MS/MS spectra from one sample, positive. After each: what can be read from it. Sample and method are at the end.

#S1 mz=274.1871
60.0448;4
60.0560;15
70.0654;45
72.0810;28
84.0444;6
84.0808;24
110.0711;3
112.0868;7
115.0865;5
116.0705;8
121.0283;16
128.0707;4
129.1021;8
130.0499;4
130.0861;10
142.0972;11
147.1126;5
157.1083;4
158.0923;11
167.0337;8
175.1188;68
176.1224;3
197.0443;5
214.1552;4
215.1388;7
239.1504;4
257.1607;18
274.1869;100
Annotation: Peaks explained: 175.1188 C6H15N4O2+, 84.0808 C5H10N+, 72.0810 C4H10N+, 70.0654 C4H8N+. Likely formula C11H23N5O3 ([M+H]+, ion C11H24N5O3+). Class: Carboxylic acids and derivatives. Elutes at 18 s.
Structure candidates for C11H23N5O3 [M+H]+, most likely first: Arg-Val, CC(C)C(NC(=O)C(N)CCCNC(=N)N)C(=O)O (0.06); Valylarginine, CC(C)C(N)C(=O)NC(CCCNC(=N)N)C(=O)O (0.04); other (0.90)

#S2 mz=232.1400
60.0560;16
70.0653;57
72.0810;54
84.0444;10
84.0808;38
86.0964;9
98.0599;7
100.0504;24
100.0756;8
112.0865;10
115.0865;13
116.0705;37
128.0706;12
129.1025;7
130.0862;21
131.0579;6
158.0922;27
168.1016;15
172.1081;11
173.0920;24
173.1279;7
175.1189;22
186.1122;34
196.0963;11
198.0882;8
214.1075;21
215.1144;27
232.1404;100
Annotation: Likely formula C8H17N5O3 ([M+H]+, ion C8H18N5O3+). Class: Carboxylic acids and derivatives. Elutes at 18 s.
Structure candidates for C8H17N5O3 [M+H]+, most likely first: Gly-Arg, N=C(N)NCCCC(NC(=O)CN)C(=O)O (0.47); Arginylglycine, N=C(N)NCCCC(N)C(=O)NCC(=O)O (0.04); other (0.49)

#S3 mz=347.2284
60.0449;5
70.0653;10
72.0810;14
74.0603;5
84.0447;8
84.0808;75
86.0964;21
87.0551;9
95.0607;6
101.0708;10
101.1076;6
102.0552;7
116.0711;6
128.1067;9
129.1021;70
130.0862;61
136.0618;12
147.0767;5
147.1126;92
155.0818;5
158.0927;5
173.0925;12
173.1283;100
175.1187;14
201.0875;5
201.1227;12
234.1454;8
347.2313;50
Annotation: Fragment formulas: 173.1283 C8H17N2O2+, 147.1126 C6H15N2O2+, 84.0808 C5H10N+. Level 3: related to the [M+H]+ ion of isoleucyl-lysine, CCC(C)C(N)C(=O)NC(CCCCN)C(=O)O, with +C3H5NO2 (+87.0320 Da). 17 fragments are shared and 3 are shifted. That gives C15H30N4O5 ([M+H]+). The scaffold is a hypothesis. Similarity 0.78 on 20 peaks. Elutes at 19 s.

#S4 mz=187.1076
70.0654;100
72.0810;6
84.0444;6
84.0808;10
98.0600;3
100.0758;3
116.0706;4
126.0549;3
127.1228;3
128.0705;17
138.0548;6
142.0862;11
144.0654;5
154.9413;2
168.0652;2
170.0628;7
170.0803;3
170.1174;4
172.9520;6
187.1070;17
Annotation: Fragment formulas: 142.0862 C7H12NO2+, 128.0705 C6H10NO2+, 70.0654 C4H8N+. Likely formula C8H14N2O3 ([M+H]+, ion C8H15N2O3+). Elutes at 19 s.
Structure candidates for C8H14N2O3 [M+H]+, most likely first: Alanyl-proline, CC(N)C(=O)N1CCCC1C(=O)O (0.18); H-pro-ala-oh, CC(NC(=O)C1CCCN1)C(=O)O (0.10); other (0.72)

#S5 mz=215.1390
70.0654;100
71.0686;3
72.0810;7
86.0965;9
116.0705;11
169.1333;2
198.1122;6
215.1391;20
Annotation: Diagnostic: 72.0810 valine immonium, 70.0654 pyrrolinium (proline/pyrrolidine immonium). Putatively H-Pro-Val-OH (C10H18N2O3, [M+H]+): CC(C)C(NC(=O)C1CCCN1)C(=O)O. Class: Organic acids and derivatives > Carboxylic acids and derivatives. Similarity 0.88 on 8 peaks. Elutes at 23 s.

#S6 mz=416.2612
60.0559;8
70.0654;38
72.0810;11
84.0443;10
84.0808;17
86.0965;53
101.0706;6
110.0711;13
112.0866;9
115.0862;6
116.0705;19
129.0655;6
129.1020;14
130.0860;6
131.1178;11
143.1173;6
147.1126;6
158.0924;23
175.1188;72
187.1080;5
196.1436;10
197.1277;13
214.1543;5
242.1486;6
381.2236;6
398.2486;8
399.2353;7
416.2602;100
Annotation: Main product ions: 175.1188 C6H15N4O2+, 86.0965 C5H12N+. Ion formula probably C17H34N7O5+. Elutes at 24 s.

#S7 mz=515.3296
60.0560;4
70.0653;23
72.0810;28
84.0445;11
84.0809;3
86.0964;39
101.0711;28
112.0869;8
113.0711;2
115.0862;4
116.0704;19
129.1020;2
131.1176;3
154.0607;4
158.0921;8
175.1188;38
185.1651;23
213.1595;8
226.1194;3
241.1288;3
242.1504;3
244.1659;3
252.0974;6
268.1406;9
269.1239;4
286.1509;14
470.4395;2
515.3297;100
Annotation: Peaks explained: 175.1188 C6H15N4O2+, 101.0711 C4H9N2O+, 86.0964 C5H12N+, 72.0810 C4H10N+. Likely formula C22H42N8O6 ([M+H]+, ion C22H43N8O6+). Elutes at 25 s.

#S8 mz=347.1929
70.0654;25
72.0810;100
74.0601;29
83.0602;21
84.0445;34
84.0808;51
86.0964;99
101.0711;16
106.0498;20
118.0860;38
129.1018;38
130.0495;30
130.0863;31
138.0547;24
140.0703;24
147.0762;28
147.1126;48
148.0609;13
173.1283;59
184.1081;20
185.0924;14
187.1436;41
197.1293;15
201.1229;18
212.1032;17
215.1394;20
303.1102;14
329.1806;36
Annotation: Fragment formulas: 86.0964 C5H12N+, 72.0810 C4H10N+. Likely formula C14H26N4O6 ([M+H]+, ion C14H27N4O6+). Elutes at 26 s.

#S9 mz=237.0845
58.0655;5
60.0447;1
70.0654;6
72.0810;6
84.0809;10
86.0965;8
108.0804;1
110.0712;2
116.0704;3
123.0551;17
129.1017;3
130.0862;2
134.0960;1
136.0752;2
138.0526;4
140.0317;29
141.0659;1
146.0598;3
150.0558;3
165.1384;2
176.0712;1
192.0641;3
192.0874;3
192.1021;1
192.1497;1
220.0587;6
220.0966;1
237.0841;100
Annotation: Likely formula C9H14N2O4 ([M+Na]+, ion C9H14N2NaO4+). Elutes at 28 s.
Structure candidates for C9H14N2O4 [M+Na]+, most likely first: NC(=O)CCC(=O)N1CCCC1C(=O)O (in silico) (0.10); CC(NC=O)C(=O)N1CCCC1C(=O)O (in silico) (0.04); 1-(2-acetamidoacetyl)pyrrolidine-2-carboxylic acid, CC(=O)NCC(=O)N1CCCC1C(=O)O (0.04); other (0.82)

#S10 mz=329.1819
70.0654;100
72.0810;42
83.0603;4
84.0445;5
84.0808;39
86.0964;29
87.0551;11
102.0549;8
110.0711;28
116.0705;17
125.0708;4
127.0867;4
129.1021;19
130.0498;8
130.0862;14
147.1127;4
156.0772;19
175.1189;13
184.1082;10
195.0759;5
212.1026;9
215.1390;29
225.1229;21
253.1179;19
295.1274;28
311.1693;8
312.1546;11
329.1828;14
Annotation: Composition C14H25N4O5+; not identified further. Possibly an in-source product of S8. Elutes at 28 s.

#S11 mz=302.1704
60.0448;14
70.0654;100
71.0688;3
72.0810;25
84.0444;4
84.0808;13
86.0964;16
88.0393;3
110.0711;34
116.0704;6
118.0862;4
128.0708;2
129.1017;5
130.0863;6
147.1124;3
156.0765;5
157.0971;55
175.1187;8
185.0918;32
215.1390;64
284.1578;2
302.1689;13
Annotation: Likely formula C13H23N3O5 ([M+H]+, ion C13H24N3O5+). Class: Carboxylic acids and derivatives. Elutes at 28 s.

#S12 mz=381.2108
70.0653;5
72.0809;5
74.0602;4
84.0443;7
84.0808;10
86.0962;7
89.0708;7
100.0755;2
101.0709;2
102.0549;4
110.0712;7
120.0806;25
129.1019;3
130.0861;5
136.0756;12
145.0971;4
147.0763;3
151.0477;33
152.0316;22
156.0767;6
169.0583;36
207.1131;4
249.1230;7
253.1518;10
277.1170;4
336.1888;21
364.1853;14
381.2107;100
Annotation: Likely formula C16H30N4O5 ([M+Na]+, ion C16H30N4NaO5+). Elutes at 31 s.

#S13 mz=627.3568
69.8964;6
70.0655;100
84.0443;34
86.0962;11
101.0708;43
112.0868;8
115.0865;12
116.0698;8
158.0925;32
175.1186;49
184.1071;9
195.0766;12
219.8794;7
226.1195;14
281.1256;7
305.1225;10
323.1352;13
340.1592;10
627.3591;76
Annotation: Likely formula C26H46N10O8 ([M+H]+, ion C26H47N10O8+). Class: Polypeptides. Elutes at 32 s.

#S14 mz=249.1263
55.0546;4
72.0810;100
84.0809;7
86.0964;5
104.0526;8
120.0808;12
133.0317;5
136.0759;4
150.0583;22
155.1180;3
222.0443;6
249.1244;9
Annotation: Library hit: CSCCC(NC(=O)C(N)C(C)C)C(=O)O; C10H20N2O3S; [M+H]+. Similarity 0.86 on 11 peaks. Elutes at 32 s.

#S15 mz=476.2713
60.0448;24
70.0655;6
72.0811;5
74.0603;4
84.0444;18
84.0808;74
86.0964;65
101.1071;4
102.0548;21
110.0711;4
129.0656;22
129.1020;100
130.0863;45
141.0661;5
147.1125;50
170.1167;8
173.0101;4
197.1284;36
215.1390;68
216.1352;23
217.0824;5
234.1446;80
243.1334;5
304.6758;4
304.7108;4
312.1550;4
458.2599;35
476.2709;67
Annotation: Likely formula C20H37N5O8 ([M+H]+, ion C20H38N5O8+). Elutes at 34 s.
Structure candidates for C20H37N5O8 [M+H]+, most likely first: CCC(C)C(NC(=O)C(N)CCC(=O)O)C(=O)NC(CO)C(=O)NC(CCCCN)C(=O)O (in silico) (0.08); CC(C)CC(NC(=O)C(N)CCC(=O)O)C(=O)NC(CO)C(=O)NC(CCCCN)C(=O)O (in silico) (0.04); other (0.88)

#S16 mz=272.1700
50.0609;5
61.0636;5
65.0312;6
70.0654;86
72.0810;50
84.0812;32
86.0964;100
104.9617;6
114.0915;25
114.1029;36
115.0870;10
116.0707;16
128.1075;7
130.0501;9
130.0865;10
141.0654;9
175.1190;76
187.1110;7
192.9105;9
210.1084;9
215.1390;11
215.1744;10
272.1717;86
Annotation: Main product ions: 175.1190 C6H15N4O2+, 86.0964 C5H12N+, 72.0810 C4H10N+, 70.0654 C4H8N+. Likely formula C11H21N5O3 ([M+H]+, ion C11H22N5O3+). Class: Carboxylic acids and derivatives. Elutes at 38 s.

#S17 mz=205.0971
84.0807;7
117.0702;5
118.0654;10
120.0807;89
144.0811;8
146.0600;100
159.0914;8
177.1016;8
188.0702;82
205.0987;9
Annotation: Main product ions: 188.0702 C11H10NO2+, 146.0600 C9H8NO+, 120.0807 C8H10N+, 118.0654 C8H8N+. Composition C11H13N2O2+; not identified further. Elutes at 51 s.
Structure candidates for C11H12N2O2 [M+H]+, most likely first: O=C1CNC(=O)C(Cc2ccccc2)N1 (0.25); other (0.75)

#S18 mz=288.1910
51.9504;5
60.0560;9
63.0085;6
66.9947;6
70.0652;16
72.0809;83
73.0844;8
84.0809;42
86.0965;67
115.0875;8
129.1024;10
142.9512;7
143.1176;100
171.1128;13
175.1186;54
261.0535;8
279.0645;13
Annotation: Composition C13H26N3O4+; not identified further. This ion alone may not settle the call. Elutes at 52 s.

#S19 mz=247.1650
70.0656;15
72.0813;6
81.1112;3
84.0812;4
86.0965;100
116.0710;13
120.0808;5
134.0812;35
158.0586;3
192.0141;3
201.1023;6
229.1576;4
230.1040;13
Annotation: Fragments: 134.0812 C5H12NO3+, 120.0808 C8H10N+, 116.0710 C5H10NO2+, 86.0965 C5H12N+, 72.0813 C4H10N+, 70.0656 C4H8N+. Likely formula C11H22N2O4 ([M+H]+, ion C11H23N2O4+). Class: Carboxylic acids and derivatives. Elutes at 52 s.

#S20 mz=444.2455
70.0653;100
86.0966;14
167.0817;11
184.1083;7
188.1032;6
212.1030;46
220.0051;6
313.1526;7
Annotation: Main product ions: 212.1030 C9H14N3O3+, 70.0653 C4H8N+. Likely formula C19H33N5O7 ([M+H]+, ion C19H34N5O7+). Elutes at 63 s.

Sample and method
Source: Mus musculus
Instrument: Q Exactive
Preparation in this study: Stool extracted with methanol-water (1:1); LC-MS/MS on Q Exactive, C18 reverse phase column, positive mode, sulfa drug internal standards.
Run details: sleep: ad libitum; treatment: BBS (control); latitude and longitude as deposited: 42.06 N, 87.67 W; extract: methanol-water (1:1); material: stool; method: C18 reverse phase, positive mode, Q Exactive; strain: C57BL/6N; time: necropsy
Title: ONR Primary - Stool
